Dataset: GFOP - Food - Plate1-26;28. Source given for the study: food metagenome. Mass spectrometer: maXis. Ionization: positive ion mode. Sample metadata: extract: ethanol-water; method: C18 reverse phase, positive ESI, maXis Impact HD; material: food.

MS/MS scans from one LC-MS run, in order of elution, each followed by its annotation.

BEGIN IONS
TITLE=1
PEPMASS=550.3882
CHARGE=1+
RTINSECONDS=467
86.0963 2
104.1067 22 C5H14NO+
125.0005 4
184.0731 100
185.0762 6
258.1108 3
367.3213 4 C23H43O3+
532.3769 5 C28H55NO6P+ (H2O lost)
550.3875 31 precursor
END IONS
Level 3: LPC 20:1 | C28H56NO7P | [M+H]+. Double-bond position and branching are not determined.

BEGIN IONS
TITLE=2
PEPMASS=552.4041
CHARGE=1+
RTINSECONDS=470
86.0965 2
104.1066 23 C5H14NO+
124.9991 4
184.0730 100
185.0758 5
258.1097 5 C8H21NO6P+
369.3370 4 C23H45O3+
534.3912 5 C28H57NO6P+ (H2O lost)
552.4041 42 precursor
END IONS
[M+H]+ of LPC 20:0, C28H58NO7P (rule-based lipid annotation). Branching and the place of the chain on the backbone are not determined.

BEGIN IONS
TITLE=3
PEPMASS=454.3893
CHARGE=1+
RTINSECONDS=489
85.0290 41 C4H5O2+
86.0327 3
86.0963 2
95.0866 2
111.1158 2
123.1162 2 C9H15+
135.1161 4 C10H15+
142.0864 2 C7H12NO2+
144.1021 12 C7H14NO2+
149.1354 2
153.1295 3
154.0842 8
163.1478 2 C12H19+
184.0728 7
269.1761 2
283.1954 2
293.2869 5
297.2062 3 C17H29O4+
311.2241 2
353.2699 2
395.3171 9
396.3227 3
451.3120 2
454.3904 100 precursor
END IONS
Level 3: CAR 20:1 | C27H51NO4 | [M+H]+. The chain is known only by its carbons and double bonds.

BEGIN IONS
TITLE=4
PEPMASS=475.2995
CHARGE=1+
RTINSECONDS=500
147.1199 2
175.0123 2
184.0753 6
251.0471 82
252.0518 11
253.0544 2
307.1089 81 C16H20O4P+
308.1142 18
325.1236 4
363.1725 100 C20H28O4P+
364.1757 22
365.1789 3
419.2367 10
420.2441 4
473.3090 3
END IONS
Likely formula C28H43O4P ([M+H]+, ion C28H44O4P+). Likely class: Organic phosphoric acids and derivatives. Confidence 0.90.
Structure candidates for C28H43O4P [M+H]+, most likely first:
  bis(2,4-ditert-butylphenyl) hydrogen phosphate, CC(C)(C)c1ccc(OP(=O)(O)Oc2ccc(C(C)(C)C)cc2C(C)(C)C)c(C(C)(C)C)c1: 0.30
  bis(2,6-ditert-butylphenyl) hydrogen phosphate, CC(C)(C)c1cccc(C(C)(C)C)c1OP(=O)(O)Oc1c(C(C)(C)C)cccc1C(C)(C)C: 0.07
  CC(C)(C)CC(C)(C)c1ccc(OP(=O)(O)Oc2ccc(C(C)(C)CC(C)(C)C)cc2)cc1: 0.04
  bis(3,5-ditert-butylphenyl) hydrogen phosphate, CC(C)(C)c1cc(OP(=O)(O)Oc2cc(C(C)(C)C)cc(C(C)(C)C)c2)cc(C(C)(C)C)c1: 0.03
  something else: 0.56

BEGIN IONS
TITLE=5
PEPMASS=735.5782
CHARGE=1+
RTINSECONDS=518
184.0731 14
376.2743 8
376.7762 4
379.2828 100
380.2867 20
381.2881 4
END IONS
Ion formula C42H80NaO8+; adduct and structure open. Likely class: Glycerolipids. Confidence 0.95.

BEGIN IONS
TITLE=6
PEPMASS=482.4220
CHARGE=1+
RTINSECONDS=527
85.0279 48 C4H5O2+
85.1014 3 C6H13+
95.0858 3 C7H11+
97.1013 3 C7H13+
107.0842 3 C8H11+
144.1014 12 C7H14NO2+
147.1155 3 C11H15+
149.1305 3
184.0734 9
321.3173 3
423.3475 8 C26H47O4+ (C3H9N lost)
482.4221 100 precursor
END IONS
Fragments are those of a acylcarnitine. Mass fits CAR 22:1, C29H55NO4, as [M+H]+.

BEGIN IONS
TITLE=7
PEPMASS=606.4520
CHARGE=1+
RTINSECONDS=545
104.1070 20 C5H14NO+
124.9986 3
184.0733 100
185.0769 6
258.1105 4
423.3842 3
588.4411 6
606.4514 42
END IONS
Fragments are those of a lysophosphatidylcholine. Mass fits LPC 24:1, C32H64NO7P, as [M+H]+.

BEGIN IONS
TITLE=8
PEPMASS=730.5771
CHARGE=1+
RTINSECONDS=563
95.0855 3
155.0110 2
184.0734 100
185.0764 8
247.2435 3
265.2518 2
294.3158 5 C20H40N+
307.2993 8 C21H39O+
308.3002 5
309.3057 2
337.2738 6 C21H37O3+
339.2912 94 C24H37N+•
340.2945 23
392.2970 15
393.2956 4
466.3290 2
589.5580 8
590.5630 5 C35H77NO3P+
727.4739 8
728.4842 5
END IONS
Ion formula C41H81NO7P+; adduct and structure open. Likely class: Glycerophospholipids. Confidence 0.99.

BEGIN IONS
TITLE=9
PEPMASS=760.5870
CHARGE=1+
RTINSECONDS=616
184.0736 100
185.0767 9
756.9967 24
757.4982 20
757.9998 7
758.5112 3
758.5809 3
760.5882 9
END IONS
Lipid: PC 34:1 (C42H82NO8P, [M+H]+). Sum composition; the individual chains are not resolved.

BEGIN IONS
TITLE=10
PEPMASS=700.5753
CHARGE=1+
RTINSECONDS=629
184.0722 8
252.2688 9 C17H34N+
253.2734 2
256.2632 2
264.2688 100 C18H34N+
265.2722 19
266.2778 3
282.2789 13 C18H36NO+
283.2839 3
490.5018 2
502.5003 7
503.5021 3
520.5102 13 C34H66NO2+
521.5166 6
682.5599 10 C40H76NO7+ (H2O lost)
683.5640 4
697.5045 10
698.4785 4
698.9506 3
700.5782 5 precursor
END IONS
Lipid: HexCer 18:1;O2/16:0 (C40H77NO8, [M+H]+). Double-bond positions are not determined.

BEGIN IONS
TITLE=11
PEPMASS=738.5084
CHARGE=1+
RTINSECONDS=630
95.0852 3
109.1016 2
119.0837 2
131.0841 3
145.0992 2
159.1188 2
184.0735 15
201.1644 3
239.2363 5 C16H31O+
282.2797 2
313.2737 30 C19H37O3+
314.2774 5
328.2629 7 C22H34NO+
359.2582 3
597.4894 100 C39H65O4+
598.4929 43
599.4929 9
735.4572 3
738.4984 2 precursor
END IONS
Ion formula C41H73NO8P+; adduct and structure open. Likely class: Glycerophospholipids. Confidence 1.00.

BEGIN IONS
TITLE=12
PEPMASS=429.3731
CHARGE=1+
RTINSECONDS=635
95.0863 2
135.0815 3
137.0948 6 C9H13O+
139.0726 3
149.0949 13 C10H13O+
150.1018 3
163.1113 15 C11H15O+
165.0909 100 C10H13O2+
166.0952 8
175.1120 4 C12H15O+
177.0911 17 C11H13O2+
177.1245 4
178.0921 3
179.1066 2
187.1113 4
189.1253 4
191.1064 19 C12H15O2+
201.1264 5 C14H17O+
205.1219 14 C13H17O2+
206.1257 3
215.1425 3
219.1373 9 C14H19O2+
233.1540 5 C15H21O2+
247.1693 3
261.1868 3
275.2003 4
289.2178 3
429.3732 12 precursor
END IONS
Ion formula C29H49O2+; adduct and structure open. Likely class: Prenol lipids. Confidence 0.96.

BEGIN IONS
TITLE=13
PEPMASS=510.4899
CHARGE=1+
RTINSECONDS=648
236.2374 4 C16H30N+
252.2686 11 C17H34N+
253.2725 2
264.2688 100 C18H34N+
265.2719 21
282.2796 16 C18H36NO+
283.2820 3
492.4769 2
508.5822 7
END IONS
[M+H]+ of Cer 18:1;O2/14:0, C32H63NO3 (rule-based lipid annotation). Double-bond positions are not determined.

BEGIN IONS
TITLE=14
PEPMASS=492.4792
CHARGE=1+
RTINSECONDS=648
236.2369 4 C16H30N+
252.2695 13
264.2690 100 C18H34N+
265.2720 22
282.2807 18
283.2839 5
END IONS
Fragments are those of a ceramide. Mass fits Cer 18:1;O2/14:0, C32H63NO3, as [M+H-H2O]+.

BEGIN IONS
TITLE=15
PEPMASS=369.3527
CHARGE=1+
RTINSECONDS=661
81.0696 11 C6H9+
93.0689 12 C7H9+
95.0851 22 C7H11+
105.0694 18 C8H9+
107.0855 21 C8H11+
109.1010 43 C8H13+
119.0856 25 C9H11+
121.1010 12 C9H13+
123.1162 21 C9H15+
133.1006 32 C10H13+
135.1161 41 C10H15+
145.1011 10 C11H13+
147.1163 100 C11H15+
148.1190 8
149.1321 23 C11H17+
159.1157 13 C12H15+
161.1324 66 C12H17+
162.1353 11
163.1477 11 C12H19+
175.1483 27 C13H19+
189.1648 10
193.1951 8 C14H25+
201.1638 13 C15H21+
203.1798 8 C15H23+
215.1794 23 C16H23+
229.1964 9
259.2414 12 C19H31+
369.3517 44 precursor
END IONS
Ion formula C27H45+; adduct and structure open. Likely class: Steroids and steroid derivatives. Confidence 1.00.

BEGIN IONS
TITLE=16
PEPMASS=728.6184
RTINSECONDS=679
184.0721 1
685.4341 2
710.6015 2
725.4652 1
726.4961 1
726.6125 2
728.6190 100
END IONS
Not annotated.

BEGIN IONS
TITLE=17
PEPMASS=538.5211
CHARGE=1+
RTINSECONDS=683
252.2699 14
264.2688 100 C18H34N+
265.2719 25
266.2705 2
282.2791 18 C18H36NO+
283.2817 3
520.5115 7
535.3223 2
536.3333 3
536.6173 3
END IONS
Cer 18:1;O2/16:0, C34H67NO3, [M+H]+; ceramide by its class-specific fragments.

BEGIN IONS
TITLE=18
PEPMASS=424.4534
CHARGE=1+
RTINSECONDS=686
172.1693 2 C10H22NO+
200.2009 11 C12H26NO+
201.2043 1
228.2317 3 C14H30NO+
256.2641 4 C16H34NO+
284.2956 1 C18H38NO+
312.3293 1
424.4529 100 precursor
END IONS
Likely formula C28H57NO ([M+H]+, ion C28H58NO+). Likely class: Fatty Acyls. Confidence 0.98.
Structure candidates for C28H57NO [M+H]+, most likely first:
  N-hexadecyldodecanamide, CCCCCCCCCCCCCCCCNC(=O)CCCCCCCCCCC: 0.46
  N-dodecylhexadecanamide, CCCCCCCCCCCCCCCC(=O)NCCCCCCCCCCCC: 0.14
  N-octadecyldecanamide, CCCCCCCCCCCCCCCCCCNC(=O)CCCCCCCCC: 0.07
  N-octylicosanamide, CCCCCCCCCCCCCCCCCCCC(=O)NCCCCCCCC: 0.04
  N-tetradecyltetradecanamide, CCCCCCCCCCCCCCNC(=O)CCCCCCCCCCCCC: 0.03
  something else: 0.26

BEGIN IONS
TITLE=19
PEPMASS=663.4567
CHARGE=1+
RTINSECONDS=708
363.1753 2
383.1418 6 C22H24O4P+
438.2871 3
439.2065 28
440.2107 8
495.2672 100 C30H40O4P+
496.2722 37
497.2728 6
551.3303 82
552.3333 34
553.3356 6
607.3936 47
608.3932 22 C38H57O4P+•
609.4061 4
661.4827 3
663.4543 24 precursor
END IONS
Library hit: Tris(2,4-di-tert-butylphenyl)phosphate; C42H63O4P; [M+H]+; CC(C)(C)c1ccc(OP(=O)(Oc2ccc(C(C)(C)C)cc2C(C)(C)C)Oc2ccc(C(C)(C)C)cc2C(C)(C)C)c(C(C)(C)C)c1. Compound class: Organic acids and derivatives > Organic phosphoric acids and derivatives.
